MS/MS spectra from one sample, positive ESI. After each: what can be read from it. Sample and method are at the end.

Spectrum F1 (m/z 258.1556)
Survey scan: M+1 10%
258.156 100 precursor
123.055 70 C6H7N2O+ (loss of C4H13N3O2)
199.107 51 C9H15N2O3+ (loss of CH5N3)
214.130 37 C8H16N5O2+ (loss of C2H4O)
155.081 17 C7H11N2O2+ (loss of C3H9N3O)
197.103 12 C8H13N4O2+ (loss of C2H7NO)
241.129 12 C10H17N4O3+ (loss of NH3)
200.111 6
240.145 5 C10H18N5O2+ (loss of H2O)
198.124 3 C9H16N3O2+ (loss of CH4N2O)
124.059 3
60.056 3
215.134 3
181.097 3
Result: Ion C10H20N5O3+, likely [M+H]+ of C10H19N5O3; structure open. Estimated probability 0.95. Elutes at 1000 s. CE 30.
Ranked candidates for C10H19N5O3 [M+H]+: CC(O)C1NC(=O)C(CCCNC(=N)N)NC1=O (in silico), p=0.14; not listed, p=0.86

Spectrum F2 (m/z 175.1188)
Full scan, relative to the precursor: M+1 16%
175.119 100 precursor
60.056 44
116.071 43 C5H10NO2+ from *CCCC(N)C(=O)O
70.066 32 C4H8N+ (loss of C2H7N3O2)
158.092 16 C6H12N3O2+ (loss of NH3)
130.097 13 C5H12N3O+ (loss of CH3NO)
61.060 5
72.081 4 C4H10N+ (loss of C2H5N3O2)
112.087 3 C5H10N3+ (loss of CH5NO2)
117.074 3
159.096 3
157.108 3 C6H13N4O+ (loss of H2O)
158.082 3
131.101 3
71.069 1
114.103 1 C5H12N3+ (loss of CH3NO2)
Result: Arginine, C6H14N4O2, [M+H]+, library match (level 2). SMILES N=C(N)NCCCC(N)C(=O)O Regioisomers cannot be ruled out by MS2. Elutes at 1013 s. CE 30.

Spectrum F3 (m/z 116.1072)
72.081 100 C4H10N+ (loss of C2H4O)
70.066 48 C4H8N+ (loss of C2H6O)
114.092 20
74.079 19
55.055 12 C4H7+ (loss of C2H7NO)
100.112 12
98.097 10 C6H12N+ (loss of H2O)
58.066 9 C3H8N+ (loss of C3H6O)
116.107 8 precursor
73.085 5
98.060 4
74.097 4 C4H12N+ (loss of C2H2O)
71.069 4
114.055 4
97.065 3
73.076 3
68.050 3
Result: Ion formula C6H14NO+; adduct and structure open. Estimated probability 0.99. Elutes at 1034 s. CE 30.

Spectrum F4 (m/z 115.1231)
72.081 100 C4H10N+ (loss of C2H5N)
70.066 69 C4H8N+ (loss of C2H7N)
98.060 65
55.055 51 C4H7+ (loss of C2H8N2)
96.081 15
99.064 14
113.107 13
68.050 7
58.066 7 C3H8N+ (loss of C3H7N)
98.097 6 C6H12N+ (loss of NH3)
73.085 5
97.065 4
115.123 4 precursor
73.040 4
74.097 4
56.014 3
69.071 3
Result: Ion formula C6H15N2+; adduct and structure open. Estimated probability 1.00. Elutes at 1010 s. CE 30.

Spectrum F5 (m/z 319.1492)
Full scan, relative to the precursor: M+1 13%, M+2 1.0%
319.149 100 precursor
229.118 28 C10H17N2O4+ (loss of C3H6O3)
230.122 2
228.110 2
261.123 2
139.086 2 C7H11N2O+ (loss of C6H12O6)
200.115 2
283.128 1
158.081 1 C7H12NO3+ (loss of C6H11NO4)
211.107 1 C10H15N2O3+ (loss of C3H8O4)
301.139 1
137.071 1
Result: Level 4: C13H22N2O7 | [M+H]+. Elutes at 1023 s. CE 30.

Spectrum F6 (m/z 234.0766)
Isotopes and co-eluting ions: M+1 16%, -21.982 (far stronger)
144.993 100 C3H6NaO3S+ (loss of C4H11NO)
234.077 54 precursor
112.073 22 C4H11NNaO+ (loss of C3H6O3S)
72.081 12 C4H10N+ (loss of C3H7NaO4S)
57.071 3
163.004 3
Result: Ion C7H17NNaO4S+, likely [M+Na]+ of C7H17NO4S; structure open. Likely class: Organic sulfonic acids and derivatives. Estimated probability 0.97. Elutes at 1007 s. CE 30.
Ranked candidates for C7H17NO4S [M+Na]+: C[N+](C)(CCO)CCCS(=O)(=O)[O-], p=0.40; CCN(CCO)CCCS(=O)(=O)O (in silico), p=0.04; not listed, p=0.56

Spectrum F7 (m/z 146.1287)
72.081 100 C4H10N+ (loss of C2H6N2O)
112.112 21
129.139 20
84.081 15 C5H10N+ (loss of CH6N2O)
100.112 14
129.102 10 C6H13N2O+ (loss of NH3)
130.086 9
58.066 9 C3H8N+ (loss of C3H8N2O)
100.022 9
75.092 9 C3H11N2+ (loss of C3H5NO)
73.085 5
146.129 3 precursor
Result: Ion C6H16N3O+, likely [M+H]+ of C6H15N3O; structure open. Estimated probability 0.95. Elutes at 1034 s. CE 30.
Ranked candidates for C6H15N3O [M+H]+: 2-amino-N-(4-aminobutyl)acetamide, NCCCCNC(=O)CN, p=0.23; 2-(4-aminobutylamino)acetamide, NCCCCNCC(N)=O, p=0.16; not listed, p=0.61

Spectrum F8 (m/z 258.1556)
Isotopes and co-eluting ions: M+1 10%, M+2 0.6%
258.156 100 precursor
199.107 57 C9H15N2O3+ (loss of CH5N3)
214.130 35 C8H16N5O2+ (loss of C2H4O)
155.081 14 C7H11N2O2+ (loss of C3H9N3O)
241.129 12 C10H17N4O3+ (loss of NH3)
197.103 9 C8H13N4O2+ (loss of C2H7NO)
200.111 5
181.097 5 C9H13N2O2+ (loss of CH7N3O)
60.056 4
123.055 4 C6H7N2O+ (loss of C4H13N3O2)
215.133 3
198.124 3 C9H16N3O2+ (loss of CH4N2O)
125.071 2
242.133 2
Result: Ion C10H20N5O3+, likely [M+H]+ of C10H19N5O3; structure open. Estimated probability 0.97. Elutes at 1035 s. CE 30.
Ranked candidates for C10H19N5O3 [M+H]+: CC(O)C1NC(=O)C(CCCNC(=N)N)NC1=O (in silico), p=0.13; not listed, p=0.87

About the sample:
Species: Mus musculus gut microbiota
Acquired on: Thermo Q Exactive Orbitrap
Study design: Fecal microbiota from mice were cultured anaerobically with 13C-labelled inulin or 13C-cellulose to trace fiber-derived metabolites. The design pairs each mouse sample across the two fibers, and the culture medium was analysed by stable isotope-resolved metabolomics.
Run details: treatment: 13C-inulin; method: HILIC positive mode; time: 24 h; material: culture medium of fecal microbiota; dose: 4 g/L
Title: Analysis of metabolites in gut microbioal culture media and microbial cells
